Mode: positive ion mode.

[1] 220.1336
Major (above 50% of base peak): m/z 174.1279 [C12H16N+]
Moderate (15-50%): m/z 120.0808 [C8H10N+], 220.1334 [C13H18NO2+ (precursor)]
Minor (below 15%): m/z 91.0543, 103.0543, 105.0699 [C8H9+], 107.0492, 131.0492 [C9H7O+], 132.0808 [C9H10N+]
What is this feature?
Composition C13H18NO2+; not identified further. Class: Carboxylic acids and derivatives. Confidence 1.00. tR 196 s.

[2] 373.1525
Major (above 50% of base peak): m/z 355.1406 [C18H19N4O4+]
Moderate (15-50%): m/z 198.0663 [C11H8N3O+]
Minor (below 15%): m/z 86.0965 [C5H12N+], 140.1434, 141.1466, 213.0536, 214.0608, 217.0497, 232.0720 [C11H10N3O3+], 260.0668 [C12H10N3O4+], 312.0845, 327.1431, 373.1519 [C18H21N4O5+ (precursor)]
Annotation?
Ion C18H21N4O5+, likely [M+H]+ of C18H20N4O5; structure open. Class: Carboxylic acids and derivatives. Confidence 0.92. tR 196 s.

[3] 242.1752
Major (above 50% of base peak): m/z 161.1326 [C12H17+], 179.1431 [C12H19O+]
Moderate (15-50%): m/z 81.0701 [C6H9+], 95.0856 [C7H11+], 119.0857 [C9H11+], 123.0805 [C8H11O+], 137.1326 [C10H17+], 171.1169 [C13H15+], 189.1274 [C13H17O+], 207.1381 [C13H19O2+], 225.1485 [C13H21O3+], 242.1751 [C13H24NO3+ (precursor)]
Minor (below 15%): m/z 79.0544, 83.0494, 83.0857 [C6H11+], 91.0542 [C7H7+], 93.0700 [C7H9+], 97.0649 [C6H9O+], 97.1014, 99.0807, 105.0699 [C8H9+], 107.0856 [C8H11+], 109.0648 [C7H9O+], 111.0444, 111.0805 [C7H11O+], 121.1013 [C9H13+], 129.0700 [C10H9+], 133.1013 [C10H13+], 135.1168 [C10H15+], 137.0964, 147.1168 [C11H15+], 149.1326 [C11H17+], 167.1429, 197.1530, 224.1648 [C13H22NO2+], 231.1590
What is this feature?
Composition C13H24NO3+; not identified further. Confidence 0.99. tR 197 s.

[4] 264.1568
Major (above 50% of base peak): m/z 264.1568 [C13H23NNaO3+ (precursor)]
Moderate (15-50%): m/z 208.1333 [C12H18NO2+]
Minor (below 15%): m/z 81.0701, 91.0540 [C7H7+], 93.0699 [C7H9+], 95.0855 [C7H11+], 105.0699 [C8H9+], 107.0855, 119.0856 [C9H11+], 121.1014 [C9H13+], 131.0856, 133.1016, 136.1123, 145.1013 [C11H13+], 147.1169 [C11H15+], 159.1166 [C12H15+], 201.1638, 246.1846
What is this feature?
Composition C13H23NNaO3+; not identified further. This ion alone may not settle the call. Confidence 0.97. tR 198 s.

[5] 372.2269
Major (above 50% of base peak): m/z 140.1434 [C9H18N+], 372.2275 [C21H30N3O3+ (precursor)]
Moderate (15-50%): m/z 86.0965 [C5H12N+], 144.0807 [C10H10N+], 186.1278 [C13H16N+], 188.0706 [C11H10NO2+], 196.1121 [C14H14N+], 259.1439 [C15H19N2O2+], 355.2021 [C21H27N2O3+]
Minor (below 15%): m/z 81.0700, 84.0809 [C5H10N+], 114.0913, 130.0652 [C9H8N+], 130.0860, 132.1019 [C6H14NO2+], 141.1025 [C7H13N2O+], 141.1465, 143.1174, 146.0597 [C9H8NO+], 156.1021, 159.0918, 168.0811, 171.1131 [C8H15N2O2+], 182.0962 [C13H12N+], 183.1495 [C10H19N2O+], 184.1119 [C13H14N+], 187.1077, 198.1275 [C14H16N+], 199.1074 [C9H15N2O3+], 212.1069, 213.1384 [C14H17N2+], 213.1594, 224.1082 [C15H14NO+], 242.1177 [C15H16NO2+], 285.2175, 326.2217
Annotation?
Ion C21H30N3O3+, likely [M+H]+ of C21H29N3O3; structure open. Class: Carboxylic acids and derivatives. Confidence 0.85. tR 199 s.

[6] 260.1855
Major (above 50% of base peak): m/z 158.1177 [C8H16NO2+]
Moderate (15-50%): m/z 102.0550 [C4H8NO2+], 260.1849 [C13H26NO4+ (precursor)]
Minor (below 15%): m/z 130.1228, 204.1232
What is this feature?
Composition C13H26NO4+; not identified further. Class: Carboxylic acids and derivatives. Confidence 0.97. tR 200 s.

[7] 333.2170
Major (above 50% of base peak): m/z 220.1334 [C13H18NO2+]
Moderate (15-50%): m/z 140.1434 [C9H18N+], 174.1278 [C12H16N+]
Minor (below 15%): m/z 86.0965 [C5H12N+], 120.0808 [C8H10N+], 333.2169 [C19H29N2O3+ (precursor)]
Which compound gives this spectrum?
C19H29N2O3+ fits the precursor and fragments; [M+H]+ of C19H28N2O3. Structure not assigned. tR 201 s.

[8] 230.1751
Major (above 50% of base peak): m/z 212.1644 [C12H22NO2+]
Moderate (15-50%): m/z 149.1325 [C11H17+], 166.1590 [C11H20N+]
Minor (below 15%): m/z 81.0700 [C6H9+], 83.0856 [C6H11+], 93.0699 [C7H9+], 95.0855, 97.0648, 107.0855 [C8H11+], 111.0804, 114.0913, 121.1012, 159.1169, 167.1431 [C11H19O+], 177.1273, 184.1695 [C11H22NO+], 194.1538 [C12H20NO+], 213.1484
Which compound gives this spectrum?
Ion C12H24NO3+, likely [M+H]+ of C12H23NO3; structure open. Class: Fatty Acyls. Confidence 0.98. tR 203 s.
Candidates for C12H23NO3 [M+H]+, with the chance of each: 0.21 12-amino-12-oxododecanoic acid, NC(=O)CCCCCCCCCCC(=O)O (in silico); 0.79 none of these

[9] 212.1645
Major (above 50% of base peak): m/z 149.1326 [C11H17+], 166.1591 [C11H20N+], 212.1646 [C12H22NO2+ (precursor)]
Moderate (15-50%): m/z 81.0701 [C6H9+], 83.0857 [C6H11+], 93.0699 [C7H9+], 107.0856 [C8H11+], 167.1431 [C11H19O+]
Minor (below 15%): m/z 79.0544 [C6H7+], 84.0810, 85.0650, 86.0602 [C4H8NO+], 86.0966, 91.0543, 95.0855 [C7H11+], 96.0808, 97.0649 [C6H9O+], 97.1012 [C7H13+], 100.0757 [C5H10NO+], 109.1012 [C8H13+], 110.0965 [C7H12N+], 111.0805 [C7H11O+], 114.0914 [C6H12NO+], 121.1012 [C9H13+], 123.1167, 124.1121, 125.0961, 125.1325 [C9H17+], 128.1070 [C7H14NO+], 135.1168 [C10H15+], 159.1169 [C12H15+], 176.1435, 177.1274 [C12H17O+], 184.1697 [C11H22NO+], 194.1539 [C12H20NO+], 195.1375
Which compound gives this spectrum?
Composition C12H22NO2+; not identified further. Confidence 1.00. tR 203 s.

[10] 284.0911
Major (above 50% of base peak): m/z 225.0548 [C14H9O3+], 239.0703 [C15H11O3+]
Moderate (15-50%): m/z 267.0650 [C16H11O4+], 284.0909 [C16H14NO4+ (precursor)]
Minor (below 15%): m/z 107.0491 [C7H7O+], 171.0803, 178.1591, 197.0596 [C13H9O2+], 211.0753 [C14H11O2+], 221.0598 [C15H9O2+], 224.0339, 249.0544
What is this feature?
Composition C16H14NO4+; not identified further. Confidence 0.99. tR 204 s.

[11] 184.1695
Major (above 50% of base peak): m/z 83.0857 [C6H11+], 149.1325 [C11H17+], 167.1433 [C11H19O+], 184.1694 [C11H22NO+ (precursor)]
Moderate (15-50%): m/z 81.0701 [C6H9+], 93.0698 [C7H9+], 95.0856 [C7H11+], 97.0648 [C6H9O+], 97.1014 [C7H13+], 100.0757 [C5H10NO+], 107.0858 [C8H11+], 111.0805 [C7H11O+], 113.9637, 114.0916 [C6H12NO+], 114.9669
Minor (below 15%): m/z 79.0154, 79.0543 [C6H7+], 85.1017 [C6H13+], 86.0602 [C4H8NO+], 109.1013 [C8H13+], 121.1013 [C9H13+], 128.1067 [C7H14NO+], 138.0810, 139.0089, 160.9711, 166.1227
What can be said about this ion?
Composition C11H22NO+; not identified further. Confidence 1.00. tR 205 s.

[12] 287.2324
Major (above 50% of base peak): m/z 86.0966 [C5H12N+], 188.1645 [C10H22NO2+]
Minor (below 15%): m/z 132.1019, 174.1491 [C9H20NO2+], 185.1649 [C10H21N2O+], 213.1600, 287.2328 [C15H31N2O3+ (precursor)]
Annotation?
Ion C15H31N2O3+, likely [M+H]+ of C15H30N2O3; structure open. Class: Carboxylic acids and derivatives. Confidence 0.99. tR 207 s.

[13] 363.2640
Major (above 50% of base peak): m/z 178.1591 [C12H20N+], 363.2645 [C21H35N2O3+ (precursor)]
Moderate (15-50%): m/z 136.1122 [C9H14N+]
Minor (below 15%): m/z 86.0966, 90.0549, 149.0234, 234.0044, 291.1207, 317.2586 [C20H33N2O+]
Which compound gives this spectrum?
Composition C21H35N2O3+; not identified further. Confidence 0.99. tR 207 s.

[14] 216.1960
Major (above 50% of base peak): m/z 163.1482 [C12H19+], 181.1588 [C12H21O+]
Moderate (15-50%): m/z 81.0701 [C6H9+], 83.0857 [C6H11+], 95.0856 [C7H11+], 97.0649 [C6H9O+], 97.1012 [C7H13+], 107.0856 [C8H11+], 111.0805 [C7H11O+], 121.1012 [C9H13+], 125.0961, 198.1853 [C12H24NO+]
Minor (below 15%): m/z 79.0544 [C6H7+], 83.0493, 85.0649 [C5H9O+], 85.1013, 86.0602, 86.0965, 93.0699 [C7H9+], 99.0806, 100.0757 [C5H10NO+], 101.0598, 109.1013 [C8H13+], 111.1169, 114.0914 [C6H12NO+], 115.0753 [C6H11O2+], 123.1168 [C9H15+], 128.1069, 129.0910, 135.1168 [C10H15+], 137.1324, 139.1117 [C9H15O+], 139.1481, 143.1066, 199.1690 [C12H23O2+], 216.1958 [C12H26NO2+ (precursor)]
What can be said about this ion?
Composition C12H26NO2+; not identified further. Confidence 1.00. tR 207 s.

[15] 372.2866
Major (above 50% of base peak): m/z 86.0966 [C5H12N+], 171.1493 [C9H19N2O+], 174.1490 [C9H20NO2+]
Moderate (15-50%): m/z 199.1443 [C10H19N2O2+], 199.1806 [C11H23N2O+], 227.1757 [C12H23N2O2+], 372.2867 [C19H38N3O4+ (precursor)]
Minor (below 15%): m/z 84.0445, 87.0998, 98.0968, 146.1178 [C7H16NO2+], 245.1860 [C12H25N2O3+], 258.1889, 259.2017 [C13H27N2O3+], 273.2170 [C14H29N2O3+]
Identity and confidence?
Ion C19H38N3O4+, likely [M+H]+ of C19H37N3O4; structure open. Class: Polypeptides. Confidence 0.99. tR 209 s.

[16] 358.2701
Major (above 50% of base peak): m/z 86.0966 [C5H12N+], 143.1180 [C7H15N2O+], 188.1645 [C10H22NO2+]
Moderate (15-50%): m/z 171.1129 [C8H15N2O2+]
Minor (below 15%): m/z 132.1019, 144.0807 [C10H10N+], 157.1337 [C8H17N2O+], 174.1490 [C9H20NO2+], 185.1284, 186.1277 [C13H16N+], 196.1124, 287.2333 [C15H31N2O3+], 341.1864
Best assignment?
Ion C18H36N3O4+, likely [M+H]+ of C18H35N3O4; structure open. Class: Polypeptides. Confidence 0.98. tR 211 s.

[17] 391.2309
Major (above 50% of base peak): m/z 177.0883 [C7H9N6+], 207.0989 [C8H11N6O+]
Moderate (15-50%): m/z 149.0234, 283.1509
Minor (below 15%): m/z 107.0855, 121.0284, 126.1275, 135.0803, 139.0390, 151.0389, 163.0750, 167.0337, 174.1272, 175.1314, 181.0858, 193.0500, 253.1403 [C9H21N2O6+], 259.0598, 274.1987, 301.1621 [C11H21N6O4+], 355.1176, 374.2686
Identity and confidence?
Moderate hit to Hexa(methoxymethyl)melamine, C(OC)N(COC)c1nc(N(COC)COC)nc(N(COC)COC)n1; C15H30N6O6 as [M+H]+. The formula is firmer than the structure. Compound class: Organic nitrogen compounds > Organonitrogen compounds. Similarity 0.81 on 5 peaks. tR 212 s.

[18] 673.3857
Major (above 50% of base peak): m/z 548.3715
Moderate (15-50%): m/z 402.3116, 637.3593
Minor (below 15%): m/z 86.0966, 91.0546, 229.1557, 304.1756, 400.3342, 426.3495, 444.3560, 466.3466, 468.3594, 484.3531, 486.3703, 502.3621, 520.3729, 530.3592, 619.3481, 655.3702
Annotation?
No annotation. tR 213 s.

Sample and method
Organism or sample type: Amycolatopsis
Acquired on: Q-Exactive
Preparation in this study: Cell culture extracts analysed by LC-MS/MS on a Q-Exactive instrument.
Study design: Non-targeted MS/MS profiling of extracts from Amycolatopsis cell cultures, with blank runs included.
Method: Q-Exactive LC-MS/MS
Material: cell culture extract
Study: Amycolatopsis Extracts
